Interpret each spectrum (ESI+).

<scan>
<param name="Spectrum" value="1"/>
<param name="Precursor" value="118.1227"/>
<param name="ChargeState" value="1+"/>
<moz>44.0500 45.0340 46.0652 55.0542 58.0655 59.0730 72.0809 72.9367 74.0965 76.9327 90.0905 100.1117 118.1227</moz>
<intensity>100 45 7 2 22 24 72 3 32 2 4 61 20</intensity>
<ion>"C2H6N+ (loss of C4H10O)" "C2H5O+ (loss of C4H11N)" "C2H8N+ (loss of C4H8O)" "" "C3H8N+ (loss of C3H8O)" "" "C4H10N+ (loss of C2H6O)" "" "C4H12N+ (loss of C2H4O)" "" "" "C6H14N+ (loss of H2O)" "C6H16NO+ precursor"</ion>
</scan>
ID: Putatively N,N-Diethylethanolamine (C6H15NO, [M+H]+): CCN(CC)CCO.

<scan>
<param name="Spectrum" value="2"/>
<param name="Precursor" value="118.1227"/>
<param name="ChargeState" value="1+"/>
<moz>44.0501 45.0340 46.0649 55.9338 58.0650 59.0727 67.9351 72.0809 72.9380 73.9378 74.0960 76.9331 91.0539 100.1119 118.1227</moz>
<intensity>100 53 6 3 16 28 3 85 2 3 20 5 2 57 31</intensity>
<ion>"C2H6N+ (loss of C4H10O)" "C2H5O+ (loss of C4H11N)" "C2H8N+ (loss of C4H8O)" "" "C3H8N+ (loss of C3H8O)" "" "" "C4H10N+ (loss of C2H6O)" "" "" "C4H12N+ (loss of C2H4O)" "" "" "C6H14N+ (loss of H2O)" "C6H16NO+ precursor"</ion>
</scan>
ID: Putatively N,N-Diethylethanolamine (C6H15NO, [M+H]+): CCN(CC)CCO.

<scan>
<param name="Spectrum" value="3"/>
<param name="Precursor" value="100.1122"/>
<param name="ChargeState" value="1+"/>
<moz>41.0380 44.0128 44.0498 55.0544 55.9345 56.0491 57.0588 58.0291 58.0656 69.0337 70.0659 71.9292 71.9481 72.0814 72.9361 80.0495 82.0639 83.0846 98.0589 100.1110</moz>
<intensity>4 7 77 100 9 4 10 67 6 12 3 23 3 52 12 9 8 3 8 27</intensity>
<ion>"C3H5+ (loss of C3H9N)" "" "C2H6N+ (loss of C4H8)" "C4H7+ (loss of C2H7N)" "" "" "" "" "C3H8N+ (loss of C3H6)" "" "" "" "" "C4H10N+ (loss of C2H4)" "" "" "" "" "" "C6H14N+ precursor"</ion>
</scan>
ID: Likely formula C6H13N ([M+H]+, ion C6H14N+).
Structure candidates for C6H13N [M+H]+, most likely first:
  CC1CCCCN1 0.13
  Cyclohexylamine, NC1CCCCC1 0.06
  2,5-dimethylpyrrolidine, CC1CCC(C)N1 0.03
  none of these 0.78

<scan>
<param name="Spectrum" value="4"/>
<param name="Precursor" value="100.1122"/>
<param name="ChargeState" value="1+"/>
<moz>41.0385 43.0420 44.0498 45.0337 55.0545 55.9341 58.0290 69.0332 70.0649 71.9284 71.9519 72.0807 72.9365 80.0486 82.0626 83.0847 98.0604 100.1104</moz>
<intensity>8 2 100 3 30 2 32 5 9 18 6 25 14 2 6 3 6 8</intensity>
<ion>"C3H5+ (loss of C3H9N)" "" "C2H6N+ (loss of C4H8)" "" "C4H7+ (loss of C2H7N)" "" "" "" "C4H8N+ (loss of C2H6)" "" "" "C4H10N+ (loss of C2H4)" "" "" "" "" "" ""</ion>
</scan>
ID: Likely formula C6H13N ([M+H]+, ion C6H14N+).
Structure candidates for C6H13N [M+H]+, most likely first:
  CC1CCCCN1 0.13
  Cyclohexylamine, NC1CCCCC1 0.06
  2,5-dimethylpyrrolidine, CC1CCC(C)N1 0.03
  none of these 0.78

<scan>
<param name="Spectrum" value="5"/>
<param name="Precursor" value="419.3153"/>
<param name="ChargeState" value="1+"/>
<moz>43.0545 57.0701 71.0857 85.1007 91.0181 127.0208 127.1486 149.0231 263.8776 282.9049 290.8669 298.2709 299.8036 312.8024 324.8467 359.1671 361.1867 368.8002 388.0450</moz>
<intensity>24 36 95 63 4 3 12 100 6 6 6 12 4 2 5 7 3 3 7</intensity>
<ion>"C3H7+" "C4H9+" "C5H11+" "C6H13+" "" "" "C9H19+" "C8H5O3+" "" "" "" "" "" "" "" "" "" "" ""</ion>
</scan>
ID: Level 2: Bis(3,5,5-trimethylhexyl) phthalate | C26H42O4 | [M+H]+ | CC(CCOC(=O)c1ccccc1C(=O)OCCC(C)CC(C)(C)C)CC(C)(C)C Isomers are not excluded.

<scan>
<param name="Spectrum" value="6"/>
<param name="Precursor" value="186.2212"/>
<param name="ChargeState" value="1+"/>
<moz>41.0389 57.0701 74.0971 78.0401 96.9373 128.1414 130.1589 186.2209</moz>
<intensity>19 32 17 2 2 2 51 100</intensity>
<ion>"C3H5+" "C4H9+" "C4H12N+" "" "" "" "C8H20N+ (loss of C4H8)" "C12H28N+ precursor"</ion>
</scan>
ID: Ion formula C12H28N+; adduct and structure open.

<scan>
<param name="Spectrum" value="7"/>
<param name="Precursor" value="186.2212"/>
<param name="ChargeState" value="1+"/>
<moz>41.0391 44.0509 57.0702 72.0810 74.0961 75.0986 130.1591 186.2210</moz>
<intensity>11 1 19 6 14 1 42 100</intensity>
<ion>"" "" "C4H9+" "C4H10N+" "C4H12N+" "" "C8H20N+ (loss of C4H8)" "C12H28N+ precursor"</ion>
</scan>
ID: Tributylamine, C12H27N, [M+H]+, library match (level 2). SMILES CCCCN(CCCC)CCCC.

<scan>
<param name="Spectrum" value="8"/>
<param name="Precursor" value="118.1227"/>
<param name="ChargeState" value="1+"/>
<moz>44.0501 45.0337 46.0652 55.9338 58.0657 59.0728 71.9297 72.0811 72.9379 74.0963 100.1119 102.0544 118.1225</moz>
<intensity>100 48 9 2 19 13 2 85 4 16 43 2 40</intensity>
<ion>"C2H6N+ (loss of C4H10O)" "C2H5O+ (loss of C4H11N)" "C2H8N+ (loss of C4H8O)" "" "C3H8N+ (loss of C3H8O)" "" "" "C4H10N+ (loss of C2H6O)" "" "C4H12N+ (loss of C2H4O)" "C6H14N+ (loss of H2O)" "" "C6H16NO+ precursor"</ion>
</scan>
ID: N,N-Diethylethanolamine, C6H15NO, [M+H]+, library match (level 2). SMILES CCN(CC)CCO.

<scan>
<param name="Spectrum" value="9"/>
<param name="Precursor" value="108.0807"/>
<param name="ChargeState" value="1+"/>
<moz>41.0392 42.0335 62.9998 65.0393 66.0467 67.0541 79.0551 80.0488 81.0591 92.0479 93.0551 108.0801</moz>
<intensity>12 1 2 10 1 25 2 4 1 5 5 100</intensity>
<ion>"C3H5+ (loss of C4H5N)" "C2H4N+ (loss of C5H6)" "" "C5H5+ (loss of C2H5N)" "" "C5H7+ (loss of C2H3N)" "" "C5H6N+ (loss of C2H4)" "" "" "" "C7H10N+ precursor"</ion>
</scan>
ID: Neutral formula C7H9N ([M+H]+); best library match 2,6-Dimethylpyridine, SMILES Cc1cccc(C)n1.

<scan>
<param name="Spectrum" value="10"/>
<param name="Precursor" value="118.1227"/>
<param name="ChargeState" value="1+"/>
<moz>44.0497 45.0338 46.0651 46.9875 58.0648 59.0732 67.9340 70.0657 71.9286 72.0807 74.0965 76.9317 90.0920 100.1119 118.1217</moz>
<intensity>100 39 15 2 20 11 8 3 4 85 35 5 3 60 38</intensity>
<ion>"C2H6N+ (loss of C4H10O)" "C2H5O+ (loss of C4H11N)" "C2H8N+ (loss of C4H8O)" "" "C3H8N+ (loss of C3H8O)" "" "" "C4H8N+ (loss of C2H8O)" "" "C4H10N+ (loss of C2H6O)" "C4H12N+ (loss of C2H4O)" "" "" "C6H14N+ (loss of H2O)" "C6H16NO+ precursor"</ion>
</scan>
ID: Level 2: N,N-Diethylethanolamine | C6H15NO | [M+H]+ | CCN(CC)CCO.

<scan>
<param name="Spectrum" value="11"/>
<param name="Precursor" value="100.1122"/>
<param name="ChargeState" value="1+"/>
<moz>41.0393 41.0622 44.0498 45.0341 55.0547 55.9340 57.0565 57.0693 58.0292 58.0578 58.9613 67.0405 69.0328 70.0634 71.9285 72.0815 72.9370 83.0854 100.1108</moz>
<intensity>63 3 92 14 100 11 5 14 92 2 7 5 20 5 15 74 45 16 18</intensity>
<ion>"C3H5+ (loss of C3H9N)" "" "C2H6N+ (loss of C4H8)" "" "C4H7+ (loss of C2H7N)" "" "" "C4H9+ (loss of C2H5N)" "" "" "" "" "" "" "" "C4H10N+ (loss of C2H4)" "" "C6H11+ (loss of NH3)" "C6H14N+ precursor"</ion>
</scan>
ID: Likely formula C6H13N ([M+H]+, ion C6H14N+).
Structure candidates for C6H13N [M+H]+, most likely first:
  CC1CCCCN1 0.13
  Cyclohexylamine, NC1CCCCC1 0.06
  2,5-dimethylpyrrolidine, CC1CCC(C)N1 0.03
  none of these 0.78

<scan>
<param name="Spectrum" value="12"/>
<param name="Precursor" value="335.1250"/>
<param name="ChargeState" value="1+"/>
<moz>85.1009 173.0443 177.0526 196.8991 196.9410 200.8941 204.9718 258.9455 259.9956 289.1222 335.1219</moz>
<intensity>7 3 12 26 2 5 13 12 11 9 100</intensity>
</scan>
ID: Unknown.

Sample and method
Species: Homo sapiens
Mass spectrometer: 6545 Q-TOF LC/MS
Title: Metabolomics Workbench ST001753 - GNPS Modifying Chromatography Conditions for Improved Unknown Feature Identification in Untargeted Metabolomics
